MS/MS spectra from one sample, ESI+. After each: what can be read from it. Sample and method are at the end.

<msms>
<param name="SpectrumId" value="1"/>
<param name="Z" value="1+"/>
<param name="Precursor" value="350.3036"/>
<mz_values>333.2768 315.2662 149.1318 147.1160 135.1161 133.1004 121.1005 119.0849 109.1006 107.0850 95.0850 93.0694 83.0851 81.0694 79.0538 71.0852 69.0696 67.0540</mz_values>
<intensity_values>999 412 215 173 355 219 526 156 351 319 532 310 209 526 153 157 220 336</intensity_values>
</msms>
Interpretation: The ion is C22H40NO2+. Eluted at 9.7 min.
Peaks:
m/z 333.2768 C22H37O2+ (loss of NH3)
m/z 315.2662 C22H35O+ (loss of H2O + NH3)
m/z 149.1318 C11H17+
m/z 147.1160 C11H15+
m/z 135.1161 C10H15+
m/z 133.1004 C10H13+
m/z 121.1005 C9H13+
m/z 119.0849 C9H11+
m/z 109.1006 C8H13+
m/z 107.0850 C8H11+
m/z 95.0850 C7H11+
m/z 93.0694 C7H9+
m/z 83.0851 C6H11+
m/z 81.0694 C6H9+
m/z 79.0538 C6H7+
m/z 71.0852 C5H11+
m/z 69.0696 C5H9+
m/z 67.0540 C5H7+

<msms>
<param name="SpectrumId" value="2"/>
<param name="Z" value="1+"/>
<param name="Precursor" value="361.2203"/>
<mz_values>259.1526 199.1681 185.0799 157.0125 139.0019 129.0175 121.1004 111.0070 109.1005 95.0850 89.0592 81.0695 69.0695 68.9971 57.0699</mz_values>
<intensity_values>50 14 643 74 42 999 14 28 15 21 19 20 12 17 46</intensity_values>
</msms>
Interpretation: Neutral formula C18H32O7 ([M+H]+); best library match Tributyl citrate, SMILES C(CC)COC(=O)C(O)(CC(=O)OCCCC)CC(=O)OCCCC. Eluted at 10.2 min.
Peaks:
m/z 185.0799 C9H13O4+ (loss of C9H20O3)
m/z 157.0125 C6H5O5+
m/z 129.0175 C5H5O4+
m/z 111.0070 C5H3O3+
m/z 68.9971 C3HO2+
m/z 57.0699 C4H9+ from *CCCC

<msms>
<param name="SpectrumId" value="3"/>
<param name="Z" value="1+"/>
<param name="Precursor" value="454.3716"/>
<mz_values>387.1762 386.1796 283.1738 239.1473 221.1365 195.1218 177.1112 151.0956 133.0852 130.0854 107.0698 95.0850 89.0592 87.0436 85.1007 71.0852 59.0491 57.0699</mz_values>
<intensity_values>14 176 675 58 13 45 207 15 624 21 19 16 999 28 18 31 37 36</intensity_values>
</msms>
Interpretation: Likely formula C23H48O7 ([M+NH4]+, ion C23H52NO7+). Eluted at 10.2 min.
Peaks:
m/z 283.1738 C12H27O7+ (loss of C11H25N)
m/z 239.1473 C10H23O6+
m/z 195.1218 C8H19O5+
m/z 177.1112 C8H17O4+
m/z 133.0852 C6H13O3+
m/z 89.0592 C4H9O2+
Ranked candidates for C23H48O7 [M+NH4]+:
CCCCCCCCCCCOCCOCCOCCOCCOCCOCCO (0.13)
CCCCCCCCCC(C)OCCOCCOCCOCCOCCOCCO (in silico) (0.11)
CCCCCCC(CCCC)OCCOCCOCCOCCOCCOCCO (0.03)
CCCCCCCCC(CC)OCCOCCOCCOCCOCCOCCO (in silico) (0.03)
other (0.70)

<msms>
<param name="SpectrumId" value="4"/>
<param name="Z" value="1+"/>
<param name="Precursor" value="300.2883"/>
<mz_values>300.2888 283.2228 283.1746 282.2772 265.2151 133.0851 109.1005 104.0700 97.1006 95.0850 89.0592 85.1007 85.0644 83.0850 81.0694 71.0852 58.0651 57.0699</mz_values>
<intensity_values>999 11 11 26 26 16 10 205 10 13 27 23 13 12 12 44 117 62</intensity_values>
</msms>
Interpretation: The ion is C18H38NO2+. Eluted at 9.8 min.
Peaks:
m/z 300.2888 precursor
m/z 282.2772 C18H36NO+ (loss of H2O)
m/z 109.1005 C8H13+ (loss of C10H25NO2)
m/z 104.0700 C4H10NO2+ (loss of C14H28)
m/z 97.1006 C7H13+
m/z 95.0850 C7H11+
m/z 85.1007 C6H13+
m/z 85.0644 C5H9O+
m/z 83.0850 C6H11+
m/z 81.0694 C6H9+
m/z 71.0852 C5H11+
m/z 58.0651 C3H8N+
m/z 57.0699 C4H9+

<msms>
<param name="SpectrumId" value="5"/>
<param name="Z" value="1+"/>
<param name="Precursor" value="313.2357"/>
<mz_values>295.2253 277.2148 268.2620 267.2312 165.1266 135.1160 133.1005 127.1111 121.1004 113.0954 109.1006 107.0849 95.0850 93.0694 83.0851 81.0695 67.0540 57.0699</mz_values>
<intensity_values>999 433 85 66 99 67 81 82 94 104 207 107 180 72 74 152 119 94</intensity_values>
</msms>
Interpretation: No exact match. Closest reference: FA 18:2;O3 ([M+H-H2O]+ 311.2217), shifted by +2.0157 (+H2). 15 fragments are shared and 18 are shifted. That gives C18H33O4+. Treat the relationship as a lead only. Eluted at 9.5 min.
Peaks:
m/z 295.2253 C18H31O3+ (loss of H2O)
m/z 277.2148 C18H29O2+ (loss of 2 H2O)
m/z 165.1266 C11H17O+ (loss of C7H16O3)
m/z 135.1160 C10H15+ (loss of C8H18O4)
m/z 133.1005 C10H13+ (loss of C8H20O4)
m/z 127.1111 C8H15O+ (loss of C10H18O3)
m/z 121.1004 C9H13+ (loss of C9H20O4)
m/z 113.0954 C7H13O+
m/z 109.1006 C8H13+
m/z 107.0849 C8H11+
m/z 95.0850 C7H11+
m/z 93.0694 C7H9+
m/z 83.0851 C6H11+
m/z 81.0695 C6H9+
m/z 67.0540 C5H7+
m/z 57.0699 C4H9+

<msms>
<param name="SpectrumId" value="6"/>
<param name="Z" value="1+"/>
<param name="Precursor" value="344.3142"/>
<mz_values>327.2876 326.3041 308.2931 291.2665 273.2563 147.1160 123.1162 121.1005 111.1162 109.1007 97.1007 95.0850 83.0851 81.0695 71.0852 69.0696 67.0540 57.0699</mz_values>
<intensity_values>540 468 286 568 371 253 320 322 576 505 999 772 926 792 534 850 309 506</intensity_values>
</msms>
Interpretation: The ion is C20H42NO3+. Likely class: Fatty Acyls. Eluted at 9.6 min.
Peaks:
m/z 327.2876 C20H39O3+ (loss of NH3)
m/z 326.3041 C20H40NO2+ (loss of H2O)
m/z 308.2931 C20H38NO+ (loss of 2 H2O)
m/z 291.2665 C20H35O+ (loss of 2 H2O + NH3)
m/z 273.2563 C20H33+ (loss of H9NO3)
m/z 147.1160 C11H15+ (loss of C9H27NO3)
m/z 123.1162 C9H15+
m/z 121.1005 C9H13+
m/z 111.1162 C8H15+
m/z 109.1007 C8H13+
m/z 97.1007 C7H13+
m/z 95.0850 C7H11+
m/z 83.0851 C6H11+
m/z 81.0695 C6H9+
m/z 71.0852 C5H11+
m/z 69.0696 C5H9+
m/z 67.0540 C5H7+
m/z 57.0699 C4H9+

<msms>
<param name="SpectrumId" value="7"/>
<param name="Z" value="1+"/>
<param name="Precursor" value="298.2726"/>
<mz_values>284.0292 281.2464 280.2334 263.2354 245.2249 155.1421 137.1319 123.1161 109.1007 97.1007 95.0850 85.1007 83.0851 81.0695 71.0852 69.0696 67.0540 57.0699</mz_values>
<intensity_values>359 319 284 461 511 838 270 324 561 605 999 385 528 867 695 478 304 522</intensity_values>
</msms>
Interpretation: The ion is C18H36NO2+. Likely class: Fatty Acyls. Eluted at 10.2 min.
Peaks:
m/z 281.2464 C18H33O2+ (loss of NH3)
m/z 263.2354 C18H31O+ (loss of H2O + NH3)
m/z 245.2249 C18H29+ (loss of 2 H2O + NH3)
m/z 155.1421 C10H19O+ (loss of C8H17NO)
m/z 137.1319 C10H17+ (loss of C8H19NO2)
m/z 123.1161 C9H15+ (loss of C9H21NO2)
m/z 109.1007 C8H13+ (loss of C10H23NO2)
m/z 97.1007 C7H13+
m/z 95.0850 C7H11+
m/z 85.1007 C6H13+
m/z 83.0851 C6H11+
m/z 81.0695 C6H9+
m/z 71.0852 C5H11+
m/z 69.0696 C5H9+
m/z 67.0540 C5H7+
m/z 57.0699 C4H9+

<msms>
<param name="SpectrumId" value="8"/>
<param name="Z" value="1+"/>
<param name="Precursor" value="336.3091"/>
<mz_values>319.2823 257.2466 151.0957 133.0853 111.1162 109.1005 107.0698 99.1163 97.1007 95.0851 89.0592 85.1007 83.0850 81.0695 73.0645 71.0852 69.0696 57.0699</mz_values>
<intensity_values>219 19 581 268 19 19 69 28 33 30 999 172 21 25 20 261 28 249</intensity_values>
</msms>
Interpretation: [M+NH4]+ of C18H38O4: Triethylene Glycol Monododecyl Ether, CCCCCCCCCCCCOCCOCCOCCO, or an isomer much like it. Likely class: Organooxygen compounds. Eluted at 9.8 min.
Peaks:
m/z 319.2823 C18H39O4+ (loss of NH3)
m/z 151.0957 C6H15O4+ (loss of C12H27N)
m/z 107.0698 C4H11O3+
m/z 85.1007 C6H13+
m/z 71.0852 C5H11+
m/z 57.0699 C4H9+
Ranked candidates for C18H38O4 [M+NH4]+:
Triethylene Glycol Monododecyl Ether, CCCCCCCCCCCCOCCOCCOCCO (0.39)
2-[2-[2-(10-methylundecoxy)ethoxy]ethoxy]ethanol, CC(C)CCCCCCCCCOCCOCCOCCO (0.03)
other (0.58)

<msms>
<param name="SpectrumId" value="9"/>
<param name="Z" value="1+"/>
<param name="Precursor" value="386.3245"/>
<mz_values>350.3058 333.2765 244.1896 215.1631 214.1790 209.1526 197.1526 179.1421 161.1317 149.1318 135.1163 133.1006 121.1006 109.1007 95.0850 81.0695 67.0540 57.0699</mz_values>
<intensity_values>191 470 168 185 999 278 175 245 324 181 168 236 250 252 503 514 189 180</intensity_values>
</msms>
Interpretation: The ion is C22H44NO4+. Eluted at 9.7 min.
Peaks:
m/z 333.2765 C22H37O2+ (loss of 2 H2O + NH3)
m/z 244.1896 C13H26NO3+ (loss of C9H18O)
m/z 215.1631 C12H23O3+ (loss of C10H21NO)
m/z 214.1790 C12H24NO2+ (loss of C10H20O2)
m/z 209.1526 C13H21O2+ (loss of C9H23NO2)
m/z 197.1526 C12H21O2+ (loss of C10H23NO2)
m/z 179.1421 C12H19O+
m/z 161.1317 C12H17+
m/z 149.1318 C11H17+
m/z 135.1163 C10H15+
m/z 133.1006 C10H13+
m/z 121.1006 C9H13+
m/z 109.1007 C8H13+
m/z 95.0850 C7H11+
m/z 81.0695 C6H9+
m/z 67.0540 C5H7+
m/z 57.0699 C4H9+

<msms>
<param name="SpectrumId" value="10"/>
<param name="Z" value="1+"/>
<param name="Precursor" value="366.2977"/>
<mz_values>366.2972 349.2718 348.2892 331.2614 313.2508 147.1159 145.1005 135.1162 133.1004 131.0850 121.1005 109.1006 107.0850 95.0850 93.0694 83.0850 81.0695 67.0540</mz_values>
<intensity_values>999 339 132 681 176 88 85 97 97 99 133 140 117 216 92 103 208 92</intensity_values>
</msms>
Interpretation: Level 3: related to the [M+NH4]+ ion of 12-Ketolithocholic acid, CC(CCC(=O)O)C1CCC2C3CCC4CC(O)CCC4(C)C3CC(=O)C12C, with -C2H2O (-42.0106 Da). 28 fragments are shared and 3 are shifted. Likely C22H36O3, observed as [M+NH4]+. Treat the relationship as a lead only. Eluted at 9.4 min.
Peaks:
m/z 366.2972 precursor
m/z 349.2718 C22H37O3+ (loss of NH3)
m/z 331.2614 C22H35O2+ (loss of H2O + NH3)
m/z 313.2508 C22H33O+ (loss of 2 H2O + NH3)
m/z 147.1159 C11H15+
m/z 145.1005 C11H13+
m/z 135.1162 C10H15+
m/z 133.1004 C10H13+
m/z 131.0850 C10H11+
m/z 121.1005 C9H13+
m/z 109.1006 C8H13+
m/z 107.0850 C8H11+
m/z 95.0850 C7H11+
m/z 93.0694 C7H9+
m/z 83.0850 C6H11+
m/z 81.0695 C6H9+
m/z 67.0540 C5H7+

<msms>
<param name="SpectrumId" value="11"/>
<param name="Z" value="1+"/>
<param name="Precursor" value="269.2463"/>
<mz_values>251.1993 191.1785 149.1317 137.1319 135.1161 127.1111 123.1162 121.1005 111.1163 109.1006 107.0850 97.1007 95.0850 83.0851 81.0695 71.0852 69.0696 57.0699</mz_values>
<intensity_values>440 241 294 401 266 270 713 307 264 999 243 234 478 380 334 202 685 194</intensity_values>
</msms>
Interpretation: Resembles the [M+H]+ spectrum of FA 18:1 (m/z 283.2632); the precursor differs by -CH2. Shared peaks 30, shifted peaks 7. Likely C17H32O2, observed as [M+H]+. Probably one CH2 fewer (demethylated form or lower homolog); the site is not known. The link is tentative. Eluted at 10.1 min.
Peaks:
m/z 191.1785 C14H23+ (loss of C3H10O2)
m/z 137.1319 C10H17+ (loss of C7H16O2)
m/z 135.1161 C10H15+ (loss of C7H18O2)
m/z 127.1111 C8H15O+ (loss of C9H18O)
m/z 123.1162 C9H15+ (loss of C8H18O2)
m/z 121.1005 C9H13+ (loss of C8H20O2)
m/z 111.1163 C8H15+ (loss of C9H18O2)
m/z 109.1006 C8H13+ (loss of C9H20O2)
m/z 107.0850 C8H11+ (loss of C9H22O2)
m/z 97.1007 C7H13+ (loss of C10H20O2)
m/z 95.0850 C7H11+ (loss of C10H22O2)
m/z 83.0851 C6H11+ (loss of C11H22O2)
m/z 81.0695 C6H9+ (loss of C11H24O2)
m/z 71.0852 C5H11+ (loss of C12H22O2)
m/z 69.0696 C5H9+
m/z 57.0699 C4H9+

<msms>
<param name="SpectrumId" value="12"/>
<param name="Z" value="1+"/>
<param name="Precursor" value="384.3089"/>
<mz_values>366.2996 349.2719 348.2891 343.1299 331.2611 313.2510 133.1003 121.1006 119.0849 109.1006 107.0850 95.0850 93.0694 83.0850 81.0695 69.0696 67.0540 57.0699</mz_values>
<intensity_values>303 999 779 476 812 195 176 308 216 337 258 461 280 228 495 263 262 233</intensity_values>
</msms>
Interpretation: The ion is C22H42NO4+. Eluted at 9.6 min.
Peaks:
m/z 349.2719 C22H37O3+ (loss of H2O + NH3)
m/z 331.2611 C22H35O2+ (loss of 2 H2O + NH3)
m/z 313.2510 C22H33O+ (loss of H9NO3)
m/z 133.1003 C10H13+
m/z 121.1006 C9H13+
m/z 119.0849 C9H11+
m/z 109.1006 C8H13+
m/z 107.0850 C8H11+
m/z 95.0850 C7H11+
m/z 93.0694 C7H9+
m/z 83.0850 C6H11+
m/z 81.0695 C6H9+
m/z 69.0696 C5H9+
m/z 67.0540 C5H7+
m/z 57.0699 C4H9+

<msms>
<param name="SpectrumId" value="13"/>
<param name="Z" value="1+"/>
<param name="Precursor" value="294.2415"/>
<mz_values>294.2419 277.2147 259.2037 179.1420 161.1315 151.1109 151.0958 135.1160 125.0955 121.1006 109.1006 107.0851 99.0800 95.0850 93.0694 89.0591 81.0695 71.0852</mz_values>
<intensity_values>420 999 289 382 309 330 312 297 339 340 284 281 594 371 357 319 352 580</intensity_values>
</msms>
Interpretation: The ion is C18H32NO2+. Eluted at 9.5 min.
Peaks:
m/z 294.2419 precursor
m/z 277.2147 C18H29O2+ (loss of NH3)
m/z 259.2037 C18H27O+ (loss of H2O + NH3)
m/z 179.1420 C12H19O+ (loss of C6H13NO)
m/z 161.1315 C12H17+ (loss of C6H15NO2)
m/z 151.1109 C10H15O+ (loss of C8H17NO)
m/z 135.1160 C10H15+ (loss of C8H17NO2)
m/z 125.0955 C8H13O+ (loss of C10H19NO)
m/z 121.1006 C9H13+ (loss of C9H19NO2)
m/z 109.1006 C8H13+ (loss of C10H19NO2)
m/z 107.0851 C8H11+ (loss of C10H21NO2)
m/z 99.0800 C6H11O+ (loss of C12H21NO)
m/z 95.0850 C7H11+ (loss of C11H21NO2)
m/z 93.0694 C7H9+
m/z 81.0695 C6H9+
m/z 71.0852 C5H11+

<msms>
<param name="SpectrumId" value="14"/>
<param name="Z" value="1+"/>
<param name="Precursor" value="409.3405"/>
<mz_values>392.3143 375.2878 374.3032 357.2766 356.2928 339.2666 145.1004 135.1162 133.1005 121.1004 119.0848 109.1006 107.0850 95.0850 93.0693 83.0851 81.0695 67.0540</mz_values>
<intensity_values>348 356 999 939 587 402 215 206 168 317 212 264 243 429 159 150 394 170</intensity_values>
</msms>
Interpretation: Ion formula probably C24H45N2O3+. Eluted at 9.4 min.
Peaks:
m/z 392.3143 C24H42NO3+ (loss of NH3)
m/z 374.3032 C24H40NO2+ (loss of H2O + NH3)
m/z 356.2928 C24H38NO+ (loss of 2 H2O + NH3)
m/z 145.1004 C11H13+
m/z 135.1162 C10H15+
m/z 133.1005 C10H13+
m/z 121.1004 C9H13+
m/z 119.0848 C9H11+
m/z 109.1006 C8H13+
m/z 107.0850 C8H11+
m/z 95.0850 C7H11+
m/z 93.0693 C7H9+
m/z 83.0851 C6H11+
m/z 81.0695 C6H9+
m/z 67.0540 C5H7+

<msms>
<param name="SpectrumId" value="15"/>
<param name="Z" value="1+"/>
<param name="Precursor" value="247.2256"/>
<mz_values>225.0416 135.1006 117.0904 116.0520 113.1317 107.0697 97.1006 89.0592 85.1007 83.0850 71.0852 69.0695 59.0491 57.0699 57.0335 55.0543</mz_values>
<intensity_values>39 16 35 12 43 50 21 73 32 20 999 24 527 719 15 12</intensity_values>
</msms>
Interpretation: Likely formula C14H30O3 ([M+H]+, ion C14H31O3+). Eluted at 10.0 min.
Peaks:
m/z 113.1317 C8H17+ (loss of C6H14O3)
m/z 107.0697 C4H11O3+ (loss of C10H20)
m/z 71.0852 C5H11+ (loss of C9H20O3)
m/z 59.0491 C3H7O+ (loss of C11H24O2)
m/z 57.0699 C4H9+ (loss of C10H22O3)
Ranked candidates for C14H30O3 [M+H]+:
1-[1-(2-ethylhexoxy)propan-2-yloxy]propan-2-ol, CCCCC(CC)COCC(C)OCC(C)O (0.21)
other (0.79)

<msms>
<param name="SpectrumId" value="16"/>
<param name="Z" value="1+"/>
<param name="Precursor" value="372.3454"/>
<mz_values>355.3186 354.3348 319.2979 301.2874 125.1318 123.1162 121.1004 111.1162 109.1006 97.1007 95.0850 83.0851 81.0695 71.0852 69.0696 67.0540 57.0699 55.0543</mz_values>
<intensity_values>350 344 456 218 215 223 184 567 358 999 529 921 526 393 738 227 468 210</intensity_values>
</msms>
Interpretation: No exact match. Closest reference: FA 22:1 amide ([M+H]+ 338.3417), shifted by +34.0055 (+H2O2). (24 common, 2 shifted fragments) That gives C22H45NO3 ([M+H]+). Treat the relationship as a lead only. Eluted at 10.2 min.
Peaks:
m/z 355.3186 C22H43O3+ (loss of NH3)
m/z 125.1318 C9H17+
m/z 123.1162 C9H15+
m/z 121.1004 C9H13+
m/z 111.1162 C8H15+
m/z 109.1006 C8H13+
m/z 97.1007 C7H13+
m/z 95.0850 C7H11+
m/z 83.0851 C6H11+
m/z 81.0695 C6H9+
m/z 71.0852 C5H11+
m/z 69.0696 C5H9+
m/z 67.0540 C5H7+
m/z 57.0699 C4H9+
m/z 55.0543 C4H7+

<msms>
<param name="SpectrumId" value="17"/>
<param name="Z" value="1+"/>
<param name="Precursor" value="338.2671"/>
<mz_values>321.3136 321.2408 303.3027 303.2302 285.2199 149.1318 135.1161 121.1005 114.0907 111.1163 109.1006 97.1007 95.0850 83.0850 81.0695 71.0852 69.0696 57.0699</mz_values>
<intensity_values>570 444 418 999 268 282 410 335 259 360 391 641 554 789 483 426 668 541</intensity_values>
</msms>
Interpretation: The ion is C20H36NO3+. Eluted at 9.9 min.
Peaks:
m/z 321.2408 C20H33O3+ (loss of NH3)
m/z 303.2302 C20H31O2+ (loss of H2O + NH3)
m/z 285.2199 C20H29O+ (loss of 2 H2O + NH3)
m/z 149.1318 C11H17+ (loss of C9H19NO3)
m/z 135.1161 C10H15+
m/z 121.1005 C9H13+
m/z 114.0907 C6H12NO+
m/z 111.1163 C8H15+
m/z 109.1006 C8H13+
m/z 97.1007 C7H13+
m/z 95.0850 C7H11+
m/z 83.0850 C6H11+
m/z 81.0695 C6H9+
m/z 71.0852 C5H11+
m/z 69.0696 C5H9+
m/z 57.0699 C4H9+

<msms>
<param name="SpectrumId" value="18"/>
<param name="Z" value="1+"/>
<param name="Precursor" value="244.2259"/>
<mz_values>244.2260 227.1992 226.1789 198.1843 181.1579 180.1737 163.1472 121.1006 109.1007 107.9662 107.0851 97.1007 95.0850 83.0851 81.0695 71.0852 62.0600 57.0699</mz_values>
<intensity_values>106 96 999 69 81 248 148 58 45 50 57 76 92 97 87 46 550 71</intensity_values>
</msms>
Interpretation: NAE 12:0, C14H29NO2, [M+H]+; N-acylethanolamine by its class-specific fragments. Branching and the place of the chain on the backbone are not determined. Eluted at 9.4 min.
Peaks:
m/z 244.2260 precursor
m/z 227.1992 C14H27O2+ (loss of NH3)
m/z 198.1843 C12H24NO+ (loss of C2H6O)
m/z 181.1579 C12H21O+ (loss of C2H9NO)
m/z 180.1737 C12H22N+ (loss of C2H8O2)
m/z 163.1472 C12H19+ (loss of C2H11NO2)
m/z 121.1006 C9H13+ (loss of C5H17NO2)
m/z 109.1007 C8H13+ (loss of C6H17NO2)
m/z 107.0851 C8H11+ (loss of C6H19NO2)
m/z 97.1007 C7H13+ (loss of C7H17NO2)
m/z 95.0850 C7H11+ (loss of C7H19NO2)
m/z 83.0851 C6H11+ (loss of C8H19NO2)
m/z 81.0695 C6H9+ (loss of C8H21NO2)
m/z 71.0852 C5H11+ (loss of C9H19NO2)
m/z 62.0600 C2H8NO+ (loss of C12H22O)
m/z 57.0699 C4H9+ (loss of C10H21NO2)

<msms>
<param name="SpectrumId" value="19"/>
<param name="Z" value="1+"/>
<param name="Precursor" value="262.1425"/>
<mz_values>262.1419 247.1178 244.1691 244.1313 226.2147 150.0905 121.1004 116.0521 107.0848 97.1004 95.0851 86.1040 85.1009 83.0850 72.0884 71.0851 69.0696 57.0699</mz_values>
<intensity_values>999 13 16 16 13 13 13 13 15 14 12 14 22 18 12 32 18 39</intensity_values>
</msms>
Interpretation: The ion is C15H20NO3+. Eluted at 10.1 min.
Peaks:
m/z 262.1419 precursor
m/z 244.1313 C15H18NO2+ (loss of H2O)
m/z 150.0905 C9H12NO+ (loss of C6H8O2)
m/z 121.1004 C9H13+ (loss of C6H7NO3)
m/z 107.0848 C8H11+ (loss of C7H9NO3)
m/z 97.1004 C7H13+ (loss of C8H7NO3)
m/z 95.0851 C7H11+ (loss of C8H9NO3)
m/z 85.1009 C6H13+ (loss of C9H7NO3)
m/z 83.0850 C6H11+ (loss of C9H9NO3)
m/z 71.0851 C5H11+ (loss of C10H9NO3)
m/z 69.0696 C5H9+ (loss of C10H11NO3)
m/z 57.0699 C4H9+

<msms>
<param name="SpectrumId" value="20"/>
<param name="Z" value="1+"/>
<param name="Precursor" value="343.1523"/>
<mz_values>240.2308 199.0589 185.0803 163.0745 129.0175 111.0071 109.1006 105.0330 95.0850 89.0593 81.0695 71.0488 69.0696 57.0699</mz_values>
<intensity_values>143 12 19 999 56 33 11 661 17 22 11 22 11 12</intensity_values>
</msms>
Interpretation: The ion is C20H23O5+. Likely class: Benzene and substituted derivatives. Eluted at 10.0 min.
Peaks:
m/z 163.0745 C10H11O2+ (loss of C10H12O3)
m/z 129.0175 C5H5O4+
m/z 105.0330 C7H5O+

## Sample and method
Run type: blank
Method: laboratory 30
Study: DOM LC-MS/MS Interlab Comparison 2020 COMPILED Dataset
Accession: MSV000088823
